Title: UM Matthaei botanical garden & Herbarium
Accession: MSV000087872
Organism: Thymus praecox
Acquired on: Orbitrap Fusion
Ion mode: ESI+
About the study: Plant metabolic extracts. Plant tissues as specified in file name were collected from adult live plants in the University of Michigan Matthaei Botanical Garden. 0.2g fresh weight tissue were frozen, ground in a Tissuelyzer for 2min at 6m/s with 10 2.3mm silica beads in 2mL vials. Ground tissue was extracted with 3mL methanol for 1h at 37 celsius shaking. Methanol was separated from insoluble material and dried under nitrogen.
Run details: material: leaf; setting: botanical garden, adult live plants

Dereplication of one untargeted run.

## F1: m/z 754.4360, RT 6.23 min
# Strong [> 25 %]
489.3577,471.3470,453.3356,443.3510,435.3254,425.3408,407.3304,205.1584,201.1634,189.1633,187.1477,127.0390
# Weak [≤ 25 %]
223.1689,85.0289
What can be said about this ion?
Ion C39H64NO13+, likely [M+NH4]+ of C39H60O13; structure open. Likely class: Prenol lipids.
Peak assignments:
489.3577 C30H49O5+
471.3470 C30H47O4+
435.3254 C30H43O2+
425.3408 C29H45O2+
407.3304 C29H43O+
223.1689 C14H23O2+
205.1584 C14H21O+
201.1634 C15H21+
189.1633 C14H21+
187.1477 C14H19+
127.0390 C6H7O3+
85.0289 C4H5O2+

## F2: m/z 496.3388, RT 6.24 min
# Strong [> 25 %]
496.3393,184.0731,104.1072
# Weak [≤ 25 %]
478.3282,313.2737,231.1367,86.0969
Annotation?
lysophosphatidylcholine; LPC 16:0; C24H50NO7P; [M+H]+.
Peak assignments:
496.3393 C24H51NO7P+ precursor
184.0731 C5H15NO4P+
104.1072 C5H14NO+
86.0969 C5H12N+

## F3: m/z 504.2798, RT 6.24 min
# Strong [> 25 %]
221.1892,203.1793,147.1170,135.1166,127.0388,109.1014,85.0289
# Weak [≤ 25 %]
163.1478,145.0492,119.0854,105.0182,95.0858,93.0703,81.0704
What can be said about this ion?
Ion C24H42NO10+, likely [M+NH4]+ of C24H38O10; structure open. Likely class: Prenol lipids.
Peak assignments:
203.1793 C15H23+
163.1478 C12H19+
147.1170 C11H15+
145.0492 C6H9O4+
135.1166 C10H15+
127.0388 C6H7O3+
119.0854 C9H11+
109.1014 C8H13+
105.0182 C3H5O4+
95.0858 C7H11+
93.0703 C7H9+
85.0289 C4H5O2+
81.0704 C6H9+

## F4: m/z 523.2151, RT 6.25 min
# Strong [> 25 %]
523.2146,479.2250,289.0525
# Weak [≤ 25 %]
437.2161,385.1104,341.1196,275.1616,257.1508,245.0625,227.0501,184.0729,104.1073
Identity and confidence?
Ion C24H36NaO11+, likely [M+Na]+ of C24H36O11; structure open. Likely class: Prenol lipids.
Peak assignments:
523.2146 C24H36NaO11+ precursor
479.2250 C23H36NaO9+
437.2161 C21H34NaO8+
385.1104 C15H22NaO10+
275.1616 C15H24NaO3+
257.1508 C15H22NaO2+

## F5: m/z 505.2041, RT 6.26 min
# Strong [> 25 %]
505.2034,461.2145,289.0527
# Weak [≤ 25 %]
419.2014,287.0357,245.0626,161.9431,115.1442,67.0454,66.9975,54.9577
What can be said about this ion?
Ion C24H34NaO10+, likely [M+Na]+ of C24H34O10; structure open. Likely class: Prenol lipids.
Peak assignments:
505.2034 C24H34NaO10+ precursor
461.2145 C23H34NaO8+
289.0527 C9H14NaO9+

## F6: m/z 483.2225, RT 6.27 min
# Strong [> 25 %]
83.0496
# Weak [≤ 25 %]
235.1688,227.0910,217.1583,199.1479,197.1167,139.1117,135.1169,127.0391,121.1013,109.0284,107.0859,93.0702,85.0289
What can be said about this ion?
Composition C24H35O10+; not identified further.
Peak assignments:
227.0910 C11H15O5+
217.1583 C15H21O+
139.1117 C9H15O+
135.1169 C10H15+
127.0391 C6H7O3+
121.1013 C9H13+
107.0859 C8H11+
93.0702 C7H9+
83.0496 C5H7O+

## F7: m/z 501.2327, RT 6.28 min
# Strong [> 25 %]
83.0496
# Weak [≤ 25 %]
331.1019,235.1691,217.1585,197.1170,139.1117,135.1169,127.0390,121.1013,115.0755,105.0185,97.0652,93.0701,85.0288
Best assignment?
Best ion formula, uncertain: C24H37O11+.
Peak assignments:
331.1019 C14H19O9+
235.1691 C15H23O2+
217.1585 C15H21O+
197.1170 C11H17O3+
139.1117 C9H15O+
135.1169 C10H15+
127.0390 C6H7O3+
121.1013 C9H13+
115.0755 C6H11O2+
105.0185 C3H5O4+
97.0652 C6H9O+
85.0288 C4H5O2+
83.0496 C5H7O+

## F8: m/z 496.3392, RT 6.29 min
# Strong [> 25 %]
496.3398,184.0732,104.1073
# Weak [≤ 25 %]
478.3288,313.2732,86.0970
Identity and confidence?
Lipid: LPC 16:0 (C24H50NO7P, [M+H]+).
Peak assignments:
496.3398 C24H51NO7P+ precursor
478.3288 C24H49NO6P+
184.0732 C5H15NO4P+
104.1073 C5H14NO+
86.0970 C5H12N+

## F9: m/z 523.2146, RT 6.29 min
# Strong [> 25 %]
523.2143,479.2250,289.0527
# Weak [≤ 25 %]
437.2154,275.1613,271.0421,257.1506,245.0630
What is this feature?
Ion C24H36NaO11+, likely [M+Na]+ of C24H36O11; structure open. Likely class: Prenol lipids.
Peak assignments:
523.2143 C24H36NaO11+ precursor
479.2250 C23H36NaO9+
437.2154 C21H34NaO8+
289.0527 C9H14NaO9+
245.0630 C8H14NaO7+

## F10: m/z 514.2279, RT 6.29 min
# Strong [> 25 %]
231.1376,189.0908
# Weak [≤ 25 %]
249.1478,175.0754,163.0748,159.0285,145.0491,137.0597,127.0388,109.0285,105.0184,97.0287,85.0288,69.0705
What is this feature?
Ion C24H36NO11+, likely [M+NH4]+ of C24H32O11; structure open.
Peak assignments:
231.1376 C15H19O2+
189.0908 C12H13O2+
175.0754 C11H11O2+
159.0285 C6H7O5+
145.0491 C6H9O4+
127.0388 C6H7O3+
105.0184 C3H5O4+
97.0287 C5H5O2+
85.0288 C4H5O2+

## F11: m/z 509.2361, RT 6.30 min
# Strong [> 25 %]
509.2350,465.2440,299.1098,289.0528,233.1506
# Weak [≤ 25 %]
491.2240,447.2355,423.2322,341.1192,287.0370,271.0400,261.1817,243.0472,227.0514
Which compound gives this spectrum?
Ion C24H38NaO10+, likely [M+Na]+ of C24H38O10; structure open.
Peak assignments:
509.2350 C24H38NaO10+ precursor
447.2355 C23H36NaO7+
299.1098 C12H20NaO7+
289.0528 C9H14NaO9+
287.0370 C9H12NaO9+
243.0472 C8H12NaO7+

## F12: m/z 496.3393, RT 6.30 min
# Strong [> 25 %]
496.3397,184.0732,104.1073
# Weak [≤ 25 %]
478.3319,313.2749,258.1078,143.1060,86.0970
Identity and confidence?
Fragments are those of a lysophosphatidylcholine. Mass fits LPC 16:0, C24H50NO7P, as [M+H]+.
Peak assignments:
496.3397 C24H51NO7P+ precursor
478.3319 C24H49NO6P+
184.0732 C5H15NO4P+
104.1073 C5H14NO+
86.0970 C5H12N+

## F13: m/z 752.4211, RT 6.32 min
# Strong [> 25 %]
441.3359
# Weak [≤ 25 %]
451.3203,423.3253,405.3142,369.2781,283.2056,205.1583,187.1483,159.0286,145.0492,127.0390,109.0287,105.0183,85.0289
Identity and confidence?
Ion C39H62NO13+, likely [M+NH4]+ of C39H58O13; structure open.
Peak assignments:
451.3203 C30H43O3+
441.3359 C29H45O3+
423.3253 C29H43O2+
283.2056 C20H27O+
205.1583 C14H21O+
145.0492 C6H9O4+
127.0390 C6H7O3+
85.0289 C4H5O2+

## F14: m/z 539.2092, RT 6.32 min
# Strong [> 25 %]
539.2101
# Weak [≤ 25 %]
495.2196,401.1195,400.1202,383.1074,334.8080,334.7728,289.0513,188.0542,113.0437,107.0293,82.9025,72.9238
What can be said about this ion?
Unassigned.

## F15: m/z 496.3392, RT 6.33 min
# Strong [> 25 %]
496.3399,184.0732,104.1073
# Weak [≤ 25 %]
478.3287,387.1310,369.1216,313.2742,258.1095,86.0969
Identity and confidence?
[M+H]+ of LPC 16:0, C24H50NO7P (rule-based lipid annotation). The spectrum gives chain length, not branching or attachment site.
Peak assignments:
496.3399 C24H51NO7P+ precursor
478.3287 C24H49NO6P+
184.0732 C5H15NO4P+
104.1073 C5H14NO+
86.0969 C5H12N+

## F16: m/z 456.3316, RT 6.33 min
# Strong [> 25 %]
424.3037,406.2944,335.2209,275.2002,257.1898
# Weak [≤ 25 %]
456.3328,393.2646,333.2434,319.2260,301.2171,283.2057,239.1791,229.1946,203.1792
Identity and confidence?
Not annotated.

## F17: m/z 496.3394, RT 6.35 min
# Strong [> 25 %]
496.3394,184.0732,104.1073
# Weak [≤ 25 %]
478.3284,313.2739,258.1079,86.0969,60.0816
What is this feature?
Lipid: LPC 16:0 (C24H50NO7P, [M+H]+). Branching and the place of the chain on the backbone are not determined.
Peak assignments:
496.3394 C24H51NO7P+ precursor
184.0732 C5H15NO4P+
104.1073 C5H14NO+
86.0969 C5H12N+

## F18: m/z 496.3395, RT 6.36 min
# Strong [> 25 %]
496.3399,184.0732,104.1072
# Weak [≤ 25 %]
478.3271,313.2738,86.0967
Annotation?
Level 3: LPC 16:0 | C24H50NO7P | [M+H]+. The spectrum gives chain length, not branching or attachment site.
Peak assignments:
496.3399 C24H51NO7P+ precursor
184.0732 C5H15NO4P+
104.1072 C5H14NO+
86.0967 C5H12N+

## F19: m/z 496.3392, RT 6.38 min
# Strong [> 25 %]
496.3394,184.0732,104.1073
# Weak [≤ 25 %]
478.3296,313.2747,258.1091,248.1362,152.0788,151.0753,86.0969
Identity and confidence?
LPC 16:0, C24H50NO7P, [M+H]+; lysophosphatidylcholine by its class-specific fragments.
Peak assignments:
496.3394 C24H51NO7P+ precursor
478.3296 C24H49NO6P+
184.0732 C5H15NO4P+
151.0753 C9H11O2+
104.1073 C5H14NO+
86.0969 C5H12N+

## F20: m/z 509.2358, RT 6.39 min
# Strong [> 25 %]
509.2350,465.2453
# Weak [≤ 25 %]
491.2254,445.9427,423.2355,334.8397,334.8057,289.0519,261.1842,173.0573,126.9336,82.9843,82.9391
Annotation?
Ion C24H38NaO10+, likely [M+Na]+ of C24H38O10; structure open.
Peak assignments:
509.2350 C24H38NaO10+ precursor
491.2254 C24H36NaO9+
465.2453 C23H38NaO8+
423.2355 C21H36NaO7+
261.1842 C15H26NaO2+
173.0573 C9H10NaO2+

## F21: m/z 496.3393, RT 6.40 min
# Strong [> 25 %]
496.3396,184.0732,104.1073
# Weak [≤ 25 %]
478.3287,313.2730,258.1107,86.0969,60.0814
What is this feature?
lysophosphatidylcholine; LPC 16:0; C24H50NO7P; [M+H]+.
Peak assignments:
496.3396 C24H51NO7P+ precursor
478.3287 C24H49NO6P+
184.0732 C5H15NO4P+
104.1073 C5H14NO+
86.0969 C5H12N+

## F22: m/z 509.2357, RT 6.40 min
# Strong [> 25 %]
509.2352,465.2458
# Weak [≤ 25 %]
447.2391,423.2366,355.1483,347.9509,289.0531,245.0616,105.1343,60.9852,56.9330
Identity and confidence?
Ion C24H38NaO10+, likely [M+Na]+ of C24H38O10; structure open.
Peak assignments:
509.2352 C24H38NaO10+ precursor
465.2458 C23H38NaO8+
423.2366 C21H36NaO7+
289.0531 C9H14NaO9+

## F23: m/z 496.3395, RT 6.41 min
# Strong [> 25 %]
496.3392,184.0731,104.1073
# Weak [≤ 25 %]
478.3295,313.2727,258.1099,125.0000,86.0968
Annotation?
[M+H]+ of LPC 16:0, C24H50NO7P (rule-based lipid annotation). Branching and the place of the chain on the backbone are not determined.
Peak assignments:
496.3392 C24H51NO7P+ precursor
478.3295 C24H49NO6P+
184.0731 C5H15NO4P+
104.1073 C5H14NO+
86.0968 C5H12N+

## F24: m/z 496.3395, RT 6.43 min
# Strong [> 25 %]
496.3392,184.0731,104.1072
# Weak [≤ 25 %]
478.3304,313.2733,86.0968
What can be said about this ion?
lysophosphatidylcholine; LPC 16:0; C24H50NO7P; [M+H]+. Branching and the place of the chain on the backbone are not determined.
Peak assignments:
496.3392 C24H51NO7P+ precursor
478.3304 C24H49NO6P+
184.0731 C5H15NO4P+
104.1072 C5H14NO+
86.0968 C5H12N+

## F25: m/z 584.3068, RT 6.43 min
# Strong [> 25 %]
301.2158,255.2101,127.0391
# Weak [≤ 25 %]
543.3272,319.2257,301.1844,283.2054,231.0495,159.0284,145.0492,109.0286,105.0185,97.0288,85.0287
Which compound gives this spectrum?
Ion C29H46NO11+, likely [M+NH4]+ of C29H42O11; structure open.
Peak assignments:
301.2158 C20H29O2+
301.1844 C22H23N+•
283.2054 C20H27O+
159.0284 C6H7O5+
145.0492 C6H9O4+
127.0391 C6H7O3+
109.0286 C6H5O2+
105.0185 C3H5O4+
97.0288 C5H5O2+
85.0287 C4H5O2+

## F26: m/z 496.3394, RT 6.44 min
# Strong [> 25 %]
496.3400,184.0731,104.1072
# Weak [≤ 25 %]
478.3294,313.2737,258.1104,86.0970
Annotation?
[M+H]+ of LPC 16:0, C24H50NO7P (rule-based lipid annotation). Branching and the place of the chain on the backbone are not determined.
Peak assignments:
496.3400 C24H51NO7P+ precursor
478.3294 C24H49NO6P+
184.0731 C5H15NO4P+
104.1072 C5H14NO+
86.0970 C5H12N+

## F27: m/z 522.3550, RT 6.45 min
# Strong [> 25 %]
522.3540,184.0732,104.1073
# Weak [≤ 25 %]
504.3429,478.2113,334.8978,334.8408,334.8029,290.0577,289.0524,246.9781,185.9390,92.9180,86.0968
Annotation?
LPC 18:1, C26H52NO7P, [M+H]+; lysophosphatidylcholine by its class-specific fragments. The chain is known only by its carbons and double bonds.
Peak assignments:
522.3540 C26H53NO7P+ precursor
184.0732 C5H15NO4P+
104.1073 C5H14NO+
86.0968 C5H12N+

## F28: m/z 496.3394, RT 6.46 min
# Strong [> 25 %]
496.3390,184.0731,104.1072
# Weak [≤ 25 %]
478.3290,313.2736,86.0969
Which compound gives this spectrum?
LPC 16:0, C24H50NO7P, [M+H]+; lysophosphatidylcholine by its class-specific fragments. Branching and the place of the chain on the backbone are not determined.
Peak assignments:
496.3390 C24H51NO7P+ precursor
478.3290 C24H49NO6P+
184.0731 C5H15NO4P+
104.1072 C5H14NO+
86.0969 C5H12N+

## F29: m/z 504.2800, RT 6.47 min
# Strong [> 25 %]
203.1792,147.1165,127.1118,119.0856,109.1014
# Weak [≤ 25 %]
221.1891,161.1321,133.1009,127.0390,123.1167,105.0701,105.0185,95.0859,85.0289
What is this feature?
Ion C24H42NO10+, likely [M+NH4]+ of C24H38O10; structure open.
Peak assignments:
203.1792 C15H23+
161.1321 C12H17+
147.1165 C11H15+
133.1009 C10H13+
127.1118 C8H15O+
127.0390 C6H7O3+
123.1167 C9H15+
119.0856 C9H11+
109.1014 C8H13+
105.0701 C8H9+
105.0185 C3H5O4+
95.0859 C7H11+
85.0289 C4H5O2+

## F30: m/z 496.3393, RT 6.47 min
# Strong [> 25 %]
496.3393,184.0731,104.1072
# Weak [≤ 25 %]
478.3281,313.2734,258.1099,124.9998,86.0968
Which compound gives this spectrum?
lysophosphatidylcholine; LPC 16:0; C24H50NO7P; [M+H]+.
Peak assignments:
496.3393 C24H51NO7P+ precursor
184.0731 C5H15NO4P+
104.1072 C5H14NO+
86.0968 C5H12N+

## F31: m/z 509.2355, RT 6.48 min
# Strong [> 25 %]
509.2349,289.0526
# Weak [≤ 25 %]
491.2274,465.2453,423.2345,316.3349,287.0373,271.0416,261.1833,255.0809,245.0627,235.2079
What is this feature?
Ion C24H38NaO10+, likely [M+Na]+ of C24H38O10; structure open.
Peak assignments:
509.2349 C24H38NaO10+ precursor
491.2274 C24H36NaO9+
465.2453 C23H38NaO8+
289.0526 C9H14NaO9+
287.0373 C9H12NaO9+
261.1833 C15H26NaO2+

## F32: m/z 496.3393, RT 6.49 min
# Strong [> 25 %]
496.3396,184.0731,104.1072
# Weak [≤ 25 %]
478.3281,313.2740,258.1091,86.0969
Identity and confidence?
lysophosphatidylcholine; LPC 16:0; C24H50NO7P; [M+H]+. Branching and the place of the chain on the backbone are not determined.
Peak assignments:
496.3396 C24H51NO7P+ precursor
184.0731 C5H15NO4P+
104.1072 C5H14NO+
86.0969 C5H12N+

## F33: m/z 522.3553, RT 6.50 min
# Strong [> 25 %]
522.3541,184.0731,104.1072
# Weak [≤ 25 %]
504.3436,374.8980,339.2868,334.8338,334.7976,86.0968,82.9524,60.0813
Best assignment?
[M+H]+ of LPC 18:1, C26H52NO7P (rule-based lipid annotation).
Peak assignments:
522.3541 C26H53NO7P+ precursor
184.0731 C5H15NO4P+
104.1072 C5H14NO+
86.0968 C5H12N+
